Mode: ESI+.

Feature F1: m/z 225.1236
- '60.0449': 5 C2H6NO+ loss of C9H11NO2
- '70.0655': 4 C4H8N+ loss of C7H9NO3
- '72.0811': 6 C4H10N+ loss of C7H7NO3
- '74.0603': 3
- '83.0606': 6 C4H7N2+ loss of C7H10O3
- '84.0810': 100 C5H10N+ loss of C6H7NO3
- '85.0286': 5 C4H5O2+ loss of C7H12N2O
- '85.0843': 6
- '86.0966': 6 C5H12N+ loss of C6H5NO3
- '96.0445': 31 C5H6NO+ loss of C6H11NO2
- '110.0714': 4
- '112.0506': 7
- '112.1122': 5 C7H14N+ loss of C4H3NO3
- '114.0663': 4
- '129.1023': 4
- '130.0864': 57 C6H12NO2+ loss of C5H5NO
- '131.0898': 4
- '140.0343': 4 C6H6NO3+ loss of C5H11N
- '209.1287': 4
- '225.1235': 34 C11H17N2O3+ (precursor)
ID: Ion formula C11H17N2O3+; adduct and structure open. Likely class: Carboxylic acids and derivatives. It comes off at 19 s.
Chance of each structure: 2-amino-6-(3-hydroxypyridin-1-ium-1-yl)hexanoic acid, NC(CCCC[n+]1cccc(O)c1)C(=O)O as [M]+: 9% | NC(CCCCN=Cc1ccco1)C(=O)O as [M+H]+ (in silico): 3% | not listed: 88%

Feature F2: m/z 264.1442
- '86.0966': 27 C5H12N+ loss of C6H10O6
- '87.0316': 4
- '88.0395': 6 C3H6NO2+ loss of C8H16O4
- '98.0965': 5 C6H12N+ loss of C5H10O6
- '122.0714': 5
- '128.1071': 3 C7H14NO+ loss of C4H8O5
- '131.0578': 15
- '132.1020': 7 C6H14NO2+ loss of C5H8O4
- '150.0582': 4
- '164.1072': 4 C10H14NO+ loss of CH8O5
- '182.1177': 20 C10H16NO2+ loss of CH6O4
- '200.1282': 100 C10H18NO3+ loss of CH2O2 + H2O
- '201.1317': 12
- '210.1127': 4 C11H16NO3+ loss of 3 H2O
- '218.1390': 26 C10H20NO4+ loss of CH2O2
- '219.1425': 3
- '228.1233': 55 C11H18NO4+ loss of 2 H2O
- '229.1265': 8
- '246.1337': 84 C11H20NO5+ loss of H2O
- '247.1369': 12
- '264.1443': 4 C11H22NO6+ (precursor)
ID: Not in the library, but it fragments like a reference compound (CC(C)CC(NC(C=O)C(O)C(O)C(O)CO)C(=O)O) offset by -30.0106 = -CH2O. Ion C11H22NO6+, neutral C11H21NO6. The scaffold is a hypothesis. It comes off at 25 s.

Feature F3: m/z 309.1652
- '70.0655': 14
- '72.0811': 5
- '81.0337': 12 C5H5O+
- '82.0653': 5 C5H8N+
- '84.0810': 100 C5H10N+
- '86.0966': 10 C5H12N+
- '98.0602': 5 C5H8NO+
- '110.0601': 9 C6H8NO+ loss of C6H17NO6
- '111.0441': 5 C6H7O2+ loss of C6H18N2O5
- '112.8958': 8
- '116.0707': 7
- '122.0713': 8
- '128.0707': 62 C6H10NO2+ loss of C6H15NO5
- '130.0501': 7
- '130.0864': 50 C6H12NO2+ loss of C6H13NO5
- '147.1129': 14 C6H15N2O2+ loss of C6H10O5
- '159.1129': 5 C7H15N2O2+ loss of C5H10O5
- '170.0636': 11
- '188.0741': 15
- '213.1234': 8
- '225.0909': 5
- '225.1236': 60 C11H17N2O3+ loss of CH8O4
- '226.1269': 9
- '255.1345': 5 C12H19N2O4+ loss of 3 H2O
- '273.1441': 35 C12H21N2O5+ loss of 2 H2O
- '291.1545': 28 C12H23N2O6+ loss of H2O
- '292.1023': 7
- '309.1651': 41 C12H25N2O7+ (precursor)
ID: [M+H]+ of C12H24N2O7. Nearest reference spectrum fructosyl-lysine, NC(CCCCNCC(=O)C(O)C(O)C(O)CO)C(=O)O; the fit is partial, so an isomer is as likely. Compound class: Organic acids and derivatives / Carboxylic acids and derivatives. It comes off at 16 s.

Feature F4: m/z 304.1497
- '70.0655': 28 C4H8N+
- '72.0811': 37 C4H10N+
- '84.0809': 100 C5H10N+
- '86.0966': 8 C5H12N+
- '110.0713': 11 C5H8N3+ loss of C7H14O6
- '116.0707': 11 C5H10NO2+ loss of C7H12N2O4
- '129.1023': 14 C6H13N2O+ loss of C6H9NO5
- '130.0500': 14 C5H8NO3+ loss of C7H14N2O3
- '130.0864': 29 C6H12NO2+ loss of C6H10N2O4
- '143.1181': 8 C7H15N2O+ loss of C5H7NO5
- '147.0765': 14 C5H11N2O3+ loss of C7H11NO3
- '147.1129': 45 C6H15N2O2+ loss of C6H7NO4
- '156.0769': 16 C6H10N3O2+ loss of C6H12O4
- '157.0973': 9 C7H13N2O2+ loss of C5H9NO4
- '160.1333': 9 C8H18NO2+ loss of C4H4N2O4
- '176.0708': 14 C10H10NO2+ loss of C2H12N2O4
- '186.0756': 12 C8H12NO4+ loss of C4H10N2O2
- '187.0714': 11 C7H11N2O4+ loss of C5H11NO2
- '194.0813': 26 C10H12NO3+ loss of C2H10N2O3
- '199.1078': 16 C9H15N2O3+ loss of C3H7NO3
- '216.1345': 9 C9H18N3O3+ loss of C3H4O3
- '221.0923': 11 C11H13N2O3+ loss of CH9NO3
- '239.1026': 11 C11H15N2O4+ loss of CH7NO2
- '240.1340': 9 C11H18N3O3+ loss of CH2O2 + H2O
- '257.1132': 79 C11H17N2O5+ loss of CH5NO
- '258.1169': 15
- '286.1392': 8 C12H20N3O5+ loss of H2O
- '304.1501': 25 C12H22N3O6+ (precursor)
ID: Best ion formula, uncertain: C12H22N3O6+. It comes off at 21 s.

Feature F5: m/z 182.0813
- '87.0442': 18
- '91.0543': 6 C7H7+ loss of C2H5NO3
- '96.0445': 21
- '119.0493': 22 C8H7O+ loss of CH5NO2
- '123.0441': 37 C7H7O2+ loss of C2H5NO
- '124.0475': 3
- '136.0758': 100 C8H10NO+ loss of CH2O2
- '137.0793': 10
- '147.0441': 20 C9H7O2+ loss of H2O + NH3
- '165.0548': 45 C9H9O3+ loss of NH3
- '166.0582': 5
- '182.0810': 14 C9H12NO3+ (precursor)
ID: C9H11NO3, seen as [M+H]+. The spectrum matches Tyrosine, NC(Cc1ccc(O)cc1)C(=O)O (MSI level 2). Isomers are not excluded. (Carboxylic acids and derivatives). It comes off at 18 s.

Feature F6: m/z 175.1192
- '60.0561': 77
- '70.0655': 98 C4H8N+ loss of C2H7N3O2
- '71.0688': 4
- '72.0811': 8 C4H10N+ loss of C2H5N3O2
- '112.0870': 8 C5H10N3+ loss of CH5NO2
- '113.0710': 12 C5H9N2O+ loss of CH6N2O
- '115.0866': 6 C5H11N2O+ loss of CH4N2O
- '116.0707': 71 C5H10NO2+ (piece *CCCC(N)C(=O)O)
- '117.0741': 4
- '130.0975': 26 C5H12N3O+ loss of CH3NO
- '132.0210': 4
- '157.1086': 6 C6H13N4O+ loss of H2O
- '158.0926': 25 C6H12N3O2+ loss of NH3
- '159.0766': 19
- '175.1191': 100 C6H15N4O2+ (precursor)
ID: Putatively Arginine (C6H14N4O2, [M+H]+): N=C(N)NCCCC(N)C(=O)O. (Carboxylic acids and derivatives). It comes off at 15 s.

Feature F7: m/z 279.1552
- '70.0655': 4 C4H8N+
- '81.0337': 21 C5H5O+ loss of C6H18N2O5
- '82.0653': 7 C5H8N+ loss of C6H15NO6
- '84.0810': 100 C5H10N+ loss of C6H13NO6
- '85.0842': 6
- '86.0966': 9 C5H12N+ loss of C6H11NO6
- '96.0445': 11 C5H6NO+ loss of C6H17NO5
- '98.0601': 13 C5H8NO+ loss of C6H15NO5
- '104.1070': 23
- '116.0707': 4 C5H10NO2+ loss of C6H13NO4
- '128.0707': 88 C6H10NO2+ loss of C5H13NO4
- '129.0742': 6
- '130.0863': 47 C6H12NO2+ loss of C5H11NO4
- '131.0898': 3
- '147.1129': 11 C6H15N2O2+ loss of C5H8O4
- '164.1071': 11 C10H14NO+ loss of CH9NO5
- '179.1178': 3 C10H15N2O+ loss of CH8O5
- '180.1021': 8 C10H14NO2+ loss of CH9NO4
- '182.1178': 4 C10H16NO2+ loss of CH7NO4
- '208.0969': 7 C11H14NO3+ loss of H9NO3
- '221.0189': 30
- '225.1237': 48 C11H17N2O3+ loss of 3 H2O
- '226.1272': 7
- '243.1340': 15 C11H19N2O4+ loss of 2 H2O
- '261.1444': 9 C11H21N2O5+ loss of H2O
- '279.1549': 35 C11H23N2O6+ (precursor)
ID: Level 3: related to the [M+H]+ ion of fructosyl-lysine, NC(CCCCNCC(=O)C(O)C(O)C(O)CO)C(=O)O, with -CH2O (-30.0106 Da). Ion C11H23N2O6+, neutral C11H22N2O6. Treat the relationship as a lead only. It comes off at 14 s.

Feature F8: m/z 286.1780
- '58.0657': 9 C3H8N+
- '70.0655': 89 C4H8N+
- '72.0811': 38 C4H10N+
- '74.0604': 7 C3H8NO+
- '84.0446': 6 C4H6NO+
- '84.0810': 17 C5H10N+
- '86.0966': 15 C5H12N+
- '110.0713': 7 C5H8N3+ loss of C8H16O4
- '112.0506': 13 C4H6N3O+ loss of C9H18O3
- '116.0707': 23 C5H10NO2+ loss of C8H14N2O2
- '126.0915': 4 C7H12NO+ loss of C6H12N2O3
- '128.0819': 9 C5H10N3O+ loss of C8H14O3
- '129.1022': 8 C6H13N2O+ loss of C7H11NO3
- '136.0619': 8
- '142.0866': 5 C7H12NO2+ loss of C6H12N2O2
- '153.0410': 14 C7H7NO3+•
- '158.0812': 4 C7H12NO3+ loss of C6H12N2O
- '169.1337': 15 C9H17N2O+ loss of C4H7NO3
- '180.1134': 43 C9H14N3O+ loss of C4H10O3
- '181.1173': 6
- '187.1079': 100 C8H15N2O3+ loss of C5H9NO
- '188.1115': 9
- '197.1284': 12 C10H17N2O2+ loss of C3H7NO2
- '211.1075': 4
- '215.1396': 5 C10H19N2O3+ loss of C3H5NO
- '243.1454': 18
- '267.1457': 7
- '286.1773': 11 C13H24N3O4+ (precursor)
ID: Ion C13H24N3O4+, likely [M+H]+ of C13H23N3O4; structure open. It comes off at 29 s.

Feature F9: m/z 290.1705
- '70.0655': 10 C4H8N+
- '72.0811': 90 C4H10N+
- '74.0603': 23 C3H8NO+
- '84.0446': 7 C4H6NO+
- '84.0810': 16 C5H10N+
- '85.0398': 8 C3H5N2O+
- '86.0966': 100 C5H12N+
- '88.0394': 15 C3H6NO2+
- '101.0711': 9 C4H9N2O+ loss of C8H15NO4
- '118.0863': 47 C5H12NO2+ loss of C7H12N2O3
- '127.0502': 24 C5H7N2O2+ loss of C7H17NO3
- '129.1023': 23 C6H13N2O+ loss of C6H11NO4
- '136.0619': 12
- '145.0609': 20 C5H9N2O3+ loss of C7H15NO2
- '145.0972': 41 C6H13N2O2+ loss of C6H11NO3
- '152.0569': 12
- '157.1337': 62 C8H17N2O+ loss of C4H7NO4
- '159.0766': 13 C6H11N2O3+ loss of C6H13NO2
- '173.0559': 18 C6H9N2O4+ loss of C6H15NO
- '173.0922': 28 C7H13N2O3+ loss of C5H11NO2
- '173.1285': 18 C8H17N2O2+ loss of C4H7NO3
- '175.1077': 19 C7H15N2O3+ loss of C5H9NO2
- '185.1286': 18 C9H17N2O2+ loss of C3H7NO3
- '191.1028': 8 C7H15N2O4+ loss of C5H9NO
- '201.1235': 14 C9H17N2O3+ loss of C3H7NO2
- '209.0922': 12 C10H13N2O3+ loss of C2H11NO2
- '226.1189': 27 C10H16N3O3+ loss of C2H8O2
- '272.1604': 9 C12H22N3O4+ loss of H2O
ID: Ion C12H24N3O5+, likely [M+H]+ of C12H23N3O5; structure open. It comes off at 28 s.
Chance of each structure for C12H23N3O5 [M+H]+: Leu-Ala-Ser, CC(C)CC(N)C(=O)NC(C)C(=O)NC(CO)C(=O)O: 15% | not listed: 85%

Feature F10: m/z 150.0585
- '56.0500': 80 C3H6N+ loss of C2H6O2S
- '61.0111': 30 C2H5S+ loss of C3H7NO2
- '74.0239': 4 C2H4NO2+ loss of C3H8S
- '74.0603': 8 C3H8NO+ loss of C2H4OS
- '87.0264': 10 C4H7S+ loss of CH5NO2
- '102.0550': 27 C4H8NO2+ loss of CH4S
- '104.0528': 100 C4H10NS+ loss of CH2O2
- '105.0565': 5
- '133.0317': 68 C5H9O2S+ loss of NH3
- '134.0352': 4
- '150.0583': 12 C5H12NO2S+ (precursor)
ID: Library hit: Methionine; C5H11NO2S; [M+H]+; CSCCC(N)C(=O)O. It comes off at 22 s.

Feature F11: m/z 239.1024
- '61.0111': 12
- '72.0811': 7 C4H10N+ loss of C7H5NO4
- '84.0810': 4 C5H10N+ loss of C6H5NO4
- '88.0216': 7
- '119.0492': 5 C8H7O+ loss of C3H8N2O3
- '123.0441': 6 C7H7O2+ loss of C4H8N2O2
- '132.0114': 3
- '134.0271': 18
- '136.0758': 100 C8H10NO+ tyrosine immonium
- '137.0792': 10
- '147.0441': 6 C9H7O2+ loss of C2H8N2O2
- '162.0221': 8
- '165.0548': 42 C9H9O3+ (piece *C(Cc1ccc(O)cc1)C(=O)O)
- '166.0582': 5
- '176.0376': 4
- '182.0813': 54 C9H12NO3+ (piece *NC(Cc1ccc(O)cc1)C(=O)O)
- '183.0847': 6
- '193.0972': 32 C10H13N2O2+ loss of CH2O2
- '194.1004': 4
- '239.1022': 9 C11H15N2O4+ (precursor)
ID: C11H14N2O4, seen as [M+H]+. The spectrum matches Gly-Tyr, NCC(=O)NC(Cc1ccc(O)cc1)C(=O)O (MSI level 2). It comes off at 27 s.

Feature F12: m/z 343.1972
- '70.0655': 100 C4H8N+
- '72.0811': 71 C4H10N+
- '83.0605': 5 C4H7N2+
- '84.0446': 14 C4H6NO+
- '84.0810': 25 C5H10N+
- '86.0966': 16 C5H12N+
- '110.0714': 12 C5H8N3+
- '116.0707': 18 C5H10NO2+
- '117.1023': 9 C5H13N2O+
- '118.0864': 32 C5H12NO2+
- '120.0808': 9
- '129.1023': 12 C6H13N2O+
- '156.0768': 7 C6H10N3O2+ loss of C9H17NO3
- '166.0861': 6 C9H12NO2+ loss of C6H15N3O3
- '169.1337': 7 C9H17N2O+ loss of C6H10N2O4
- '173.0923': 27 C7H13N2O3+ loss of C8H14N2O2
- '180.1137': 7 C9H14N3O+ loss of C6H13NO4
- '181.0973': 24 C9H13N2O2+ loss of C6H14N2O3
- '197.1284': 6 C10H17N2O2+ loss of C5H10N2O3
- '208.1087': 9 C10H14N3O2+ loss of C5H13NO3
- '209.0923': 23 C10H13N2O3+ loss of C5H14N2O2
- '215.1429': 7
- '227.1066': 5
- '228.1346': 12 C10H18N3O3+ loss of C5H9NO2
- '230.1177': 11 C14H16NO2+ loss of CH11N3O3
- '244.1338': 10 C13H16N4O+•
- '245.1133': 23 C10H17N2O5+ loss of C5H10N2
- '325.1948': 14
ID: Ion C15H27N4O5+, likely [M+H]+ of C15H26N4O5; structure open. It comes off at 30 s.

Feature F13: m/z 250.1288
- '56.0500': 8 C3H6N+ loss of C7H14O6
- '70.0655': 4 C4H8N+ loss of C6H12O6
- '72.0811': 24 C4H10N+ loss of C6H10O6
- '74.0604': 7 C3H8NO+ loss of C7H12O5
- '84.0446': 5 C4H6NO+ loss of C6H14O5
- '84.0810': 13 C5H10N+ loss of C5H10O6
- '87.0316': 3
- '102.0551': 4
- '104.0529': 18
- '114.0914': 3
- '118.0863': 9 C5H12NO2+ loss of C5H8O4
- '120.0656': 5
- '130.0864': 6 C6H12NO2+ loss of C4H8O4
- '131.0579': 11
- '150.0916': 7 C9H12NO+ loss of CH8O5
- '168.1021': 24 C9H14NO2+ loss of CH6O4
- '186.1126': 100 C9H16NO3+ loss of CH2O2 + H2O
- '187.1162': 11
- '196.0969': 6 C10H14NO3+ loss of 3 H2O
- '204.1233': 32 C9H18NO4+ loss of CH2O2
- '205.1267': 4
- '214.1076': 54 C10H16NO4+ loss of 2 H2O
- '215.1111': 7
- '232.1182': 94 C10H18NO5+ loss of H2O
- '233.1214': 12
- '250.1290': 7 C10H20NO6+ (precursor)
ID: Ion C10H20NO6+, likely [M+H]+ of C10H19NO6; structure open. It comes off at 21 s.
Chance of each structure for C10H19NO6 [M+H]+: CC(C)C(NCC1(O)OCC(O)C1O)C(=O)O (in silico): 14% | CC(C)C(NCC(=O)C(O)C(O)CO)C(=O)O: 13% | O=C(O)CCCCNCC1(O)OCC(O)C1O: 4% | not listed: 69%

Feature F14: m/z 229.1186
- '58.0656': 6 C3H8N+ loss of C7H9NO4
- '60.0813': 9 C3H10N+ loss of C7H7NO4
- '70.0655': 45 C4H8N+ loss of C6H9NO4
- '72.0811': 70 C4H10N+ loss of C6H7NO4
- '74.0604': 6 C3H8NO+ loss of C7H9NO3
- '81.0337': 8 C5H5O+ loss of C5H12N2O3
- '82.0653': 9 C5H8N+ loss of C5H9NO4
- '83.0606': 10 C4H7N2+ loss of C6H10O4
- '84.0446': 54 C4H6NO+ loss of C6H11NO3
- '84.0809': 14 C5H10N+ loss of C5H7NO4
- '86.0966': 20 C5H12N+ loss of C5H5NO4
- '98.0602': 8 C5H8NO+ loss of C5H9NO3
- '100.0758': 100 C5H10NO+ loss of C5H7NO3
- '112.0507': 7
- '114.0550': 7 C5H8NO2+ loss of C5H9NO2
- '114.0914': 9 C6H12NO+ loss of C4H5NO3
- '116.0707': 11 C5H10NO2+ loss of C5H7NO2
- '118.0863': 42 C5H12NO2+ loss of C5H5NO2
- '124.0758': 16 C7H10NO+ loss of C3H7NO3
- '129.1023': 7 C6H13N2O+ loss of C4H4O3
- '138.0916': 7 C8H12NO+ loss of C2H5NO3
- '142.0864': 39 C7H12NO2+ loss of C3H5NO2
- '183.1130': 66 C9H15N2O2+ loss of CH2O2
- '184.1095': 8
- '193.0972': 6 C10H13N2O2+ loss of 2 H2O
- '211.1080': 9 C10H15N2O3+ loss of H2O
- '213.1602': 6
- '229.1213': 27
ID: Ion formula C10H17N2O4+; adduct and structure open. Likely class: Carboxylic acids and derivatives. It comes off at 24 s.

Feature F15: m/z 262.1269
- '70.0655': 25 C4H8N+ loss of C7H12O6
- '72.0811': 81 C4H10N+ loss of C7H10O6
- '74.0604': 16 C3H8NO+ loss of C8H12O5
- '84.0446': 33 C4H6NO+ loss of C7H14O5
- '84.0810': 100 C5H10N+ loss of C6H10O6
- '85.0286': 18 C4H5O2+ loss of C7H15NO4
- '86.0966': 21 C5H12N+ loss of C6H8O6
- '88.0394': 24 C3H6NO2+ loss of C8H14O4
- '102.0550': 18 C4H8NO2+ loss of C7H12O4
- '116.0707': 18 C5H10NO2+ loss of C6H10O4
- '118.0863': 68 C5H12NO2+ loss of C6H8O4
- '129.1023': 47
- '130.0500': 27 C5H8NO3+ loss of C6H12O3
- '130.0864': 53 C6H12NO2+ loss of C5H8O4
- '134.0449': 16 C4H8NO4+ loss of C7H12O2
- '145.0973': 26
- '147.1129': 23
- '148.0607': 20 C5H10NO4+ loss of C6H10O2
- '157.0972': 15
- '173.0921': 17
- '185.0557': 19
- '198.1122': 23 C10H16NO3+ loss of CH2O2 + H2O
- '199.1072': 20
- '200.0918': 20 C9H14NO4+ loss of C2H6O2
- '216.1232': 70 C10H18NO4+ loss of CH2O2
- '244.1166': 56 C11H18NO5+ loss of H2O
- '245.0763': 14
- '262.1275': 70 C11H20NO6+ (precursor)
ID: Ion formula C11H20NO6+; adduct and structure open. Likely class: Carboxylic acids and derivatives. It comes off at 21 s.
Chance of each structure for C11H21NO7 [M+H-H2O]+: CC(C)C(N)C(=O)OCC(=O)C(O)C(O)C(O)CO: 17% | CC(C)C(NCC(=O)C(O)C(O)C(O)CO)C(=O)O: 6% | CC(C)C(N)C(=O)OCC1(O)OC(CO)C(O)C1O: 3% | not listed: 74%

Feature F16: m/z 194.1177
- '58.0656': 14 C3H8N+ loss of C8H8O2
- '89.0598': 39
- '107.0492': 3 C7H7O+ loss of C4H9NO
- '107.9598': 2
- '109.9587': 2
- '133.0858': 10
- '135.0441': 43 C8H7O2+ loss of C3H9N
- '136.0473': 3
- '145.0285': 5
- '149.0124': 3
- '149.0598': 2 C9H9O2+ loss of C2H7N
- '170.9728': 4
- '177.0549': 11
- '194.1176': 100 C11H16NO2+ (precursor)
ID: Ion formula C11H16NO2+; adduct and structure open. It comes off at 13 s.
Chance of each structure for C11H16NO2 [M]+: (4-carboxyphenyl)methyl-trimethylazanium, C[N+](C)(C)Cc1ccc(C(=O)O)cc1: 10% | not listed: 90%

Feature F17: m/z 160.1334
- '55.0548': 7 C4H7+ loss of C4H11NO2
- '58.0655': 2 C3H8N+ loss of C5H10O2
- '59.0496': 1
- '60.0813': 27 C3H10N+ loss of C5H8O2
- '70.0655': 21 C4H8N+ loss of C4H10O2
- '71.0688': 1
- '72.0811': 4 C4H10N+ loss of C4H8O2
- '83.0493': 4 C5H7O+ loss of C3H11NO
- '84.0446': 1
- '84.0809': 2 C5H10N+ loss of C3H8O2
- '86.0601': 1
- '90.0551': 3 C3H8NO2+ loss of C5H10
- '101.0598': 37 C5H9O2+ loss of C3H9N
- '102.0631': 2
- '113.0710': 14
- '114.0550': 4
- '115.0867': 2
- '116.0472': 1
- '133.0345': 2
- '160.1333': 100 C8H18NO2+ (precursor)
ID: Ion formula C8H18NO2+; adduct and structure open. It comes off at 18 s.

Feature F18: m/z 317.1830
- '70.0655': 45 C4H8N+
- '72.0811': 100 C4H10N+
- '84.0446': 10 C4H6NO+
- '84.0810': 8 C5H10N+
- '86.0966': 49 C5H12N+
- '89.0711': 6 C3H9N2O+
- '102.0550': 10 C4H8NO2+
- '118.0863': 19 C5H12NO2+ loss of C8H13N3O3
- '129.1022': 5 C6H13N2O+ loss of C7H12N2O4
- '130.0500': 17 C5H8NO3+ loss of C8H17N3O2
- '143.1180': 12 C7H15N2O+ loss of C6H10N2O4
- '147.0765': 26 C5H11N2O3+ loss of C8H14N2O2
- '155.0816': 12 C7H11N2O2+ loss of C6H14N2O3
- '157.1337': 9 C8H17N2O+ loss of C5H8N2O4
- '169.1337': 7 C9H17N2O+ loss of C4H8N2O4
- '171.1493': 37 C9H19N2O+ loss of C4H6N2O4
- '173.0922': 11 C7H13N2O3+ loss of C6H12N2O2
- '183.0766': 7 C8H11N2O3+ loss of C5H14N2O2
- '185.1649': 9 C10H21N2O+ loss of C3H4N2O4
- '189.1235': 5 C8H17N2O3+ loss of C5H8N2O2
- '197.1286': 8 C10H17N2O2+ loss of C3H8N2O3
- '199.1442': 15 C10H19N2O2+ loss of C3H6N2O3
- '200.1030': 5 C8H14N3O3+ loss of C5H11NO2
- '201.0872': 9 C8H13N2O4+ loss of C5H12N2O
- '201.1233': 9 C9H17N2O3+ loss of C4H8N2O2
- '217.1186': 37 C9H17N2O4+ loss of C4H8N2O
- '218.1220': 5
- '229.1184': 8 C10H17N2O4+ loss of C3H8N2O
ID: Ion C13H25N4O5+, likely [M+H]+ of C13H24N4O5; structure open. It comes off at 29 s.

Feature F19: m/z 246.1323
- '70.0655': 100 C4H8N+ loss of C7H12O5
- '72.0811': 50 C4H10N+ loss of C7H10O5
- '84.0445': 12 C4H6NO+ loss of C7H14O4
- '84.0810': 7 C5H10N+ loss of C6H10O5
- '86.0966': 66 C5H12N+ loss of C6H8O5
- '87.0316': 4
- '88.0394': 4 C3H6NO2+ loss of C8H14O3
- '101.0711': 25
- '102.0550': 4 C4H8NO2+ loss of C7H12O3
- '116.0707': 5 C5H10NO2+ loss of C6H10O3
- '118.0863': 36 C5H12NO2+ loss of C6H8O3
- '129.0659': 16
- '129.1023': 27
- '130.0862': 3
- '131.0578': 12
- '147.0764': 3
- '157.0974': 7
- '175.1075': 8
- '182.1175': 13 C10H16NO2+ loss of CH2O2 + H2O
- '183.1127': 27
- '200.1282': 50 C10H18NO3+ loss of CH2O2
- '201.1288': 5
- '218.1391': 7 C10H20NO4+ loss of CO
- '228.1219': 24 C11H18NO4+ loss of H2O
- '229.1180': 15
- '246.1332': 18 C11H20NO5+ (precursor)
ID: Ion formula C11H20NO5+; adduct and structure open. Likely class: Carboxylic acids and derivatives. It comes off at 26 s.

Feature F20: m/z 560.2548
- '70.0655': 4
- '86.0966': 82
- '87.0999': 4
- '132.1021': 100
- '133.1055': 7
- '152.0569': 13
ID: No annotation. It comes off at 24 s.

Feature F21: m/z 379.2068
- '70.0655': 13 C4H8N+
- '72.0811': 44 C4H10N+
- '74.0604': 11 C3H8NO+
- '84.0446': 8 C4H6NO+
- '84.0810': 10 C5H10N+
- '86.0966': 9 C5H12N+
- '104.0529': 10
- '112.0758': 20 C6H10NO+
- '150.0587': 11
- '150.0915': 37 C9H12NO+
- '180.1020': 9 C10H14NO2+ loss of C6H17NO6
- '182.1178': 15 C10H16NO2+ loss of C6H15NO6
- '196.0969': 16 C10H14NO3+ loss of C6H17NO5
- '198.1126': 13 C10H16NO3+ loss of C6H15NO5
- '203.1028': 8 C8H15N2O4+ loss of C8H16O4
- '216.1234': 23 C10H18NO4+ loss of C6H13NO4
- '217.1201': 6 C9H17N2O4+ loss of C7H14O4
- '217.1549': 17 C10H21N2O3+ loss of C6H10O5
- '231.0976': 7 C9H15N2O5+ loss of C7H16O3
- '249.1597': 7 C14H21N2O2+ loss of C2H10O6
- '259.1287': 12 C11H19N2O5+ loss of C5H12O3
- '295.1649': 100 C15H23N2O4+ loss of CH8O4
- '296.1680': 19
- '325.1756': 17 C16H25N2O5+ loss of 3 H2O
- '343.1492': 6
- '343.1867': 33 C16H27N2O6+ loss of 2 H2O
- '344.1901': 8
- '361.1976': 14 C16H29N2O7+ loss of H2O
ID: Ion C16H31N2O8+, likely [M+H]+ of C16H30N2O8; structure open. Likely class: Carboxylic acids and derivatives. It comes off at 30 s.
Chance of each structure for C16H30N2O8 [M+H]+: CC(C)C(NC(=O)C(NCC(=O)C(O)C(O)C(O)CO)C(C)C)C(=O)O (in silico): 12% | CC(C)C(NC(=O)C(NCC1(O)OC(CO)C(O)C1O)C(C)C)C(=O)O (in silico): 4% | not listed: 84%

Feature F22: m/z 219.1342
- '60.0449': 100 C2H6NO+ loss of C7H13NO3
- '72.0811': 14 C4H10N+ loss of C5H9NO4
- '73.0844': 8
- '74.0603': 4 C3H8NO+ loss of C6H11NO3
- '86.0966': 88 C5H12N+ loss of C4H7NO4
- '87.0554': 9 C3H7N2O+ loss of C6H12O3
- '87.0998': 5
- '105.0660': 4 C3H9N2O2+ loss of C6H10O2
- '128.1071': 9 C7H14NO+ loss of C2H5NO3
- '132.1020': 97 C6H14NO2+ loss of C3H5NO2
- '133.1055': 7
- '173.1286': 91 C8H17N2O2+ loss of CH2O2
- '174.1322': 9
- '201.1235': 9 C9H17N2O3+ loss of H2O
- '219.1342': 21 C9H19N2O4+ (precursor)
ID: [M+H]+ of Serylleucine (C9H18N2O4); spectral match. CC(C)CC(NC(=O)C(N)CO)C(=O)O Alternative with the same formula: Ser-Ile (CCC(C)C(NC(=O)C(N)CO)C(=O)O). Compound class: Carboxylic acids and derivatives. It comes off at 32 s.

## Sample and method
Sample origin: Mus musculus
Instrument: Q Exactive
Study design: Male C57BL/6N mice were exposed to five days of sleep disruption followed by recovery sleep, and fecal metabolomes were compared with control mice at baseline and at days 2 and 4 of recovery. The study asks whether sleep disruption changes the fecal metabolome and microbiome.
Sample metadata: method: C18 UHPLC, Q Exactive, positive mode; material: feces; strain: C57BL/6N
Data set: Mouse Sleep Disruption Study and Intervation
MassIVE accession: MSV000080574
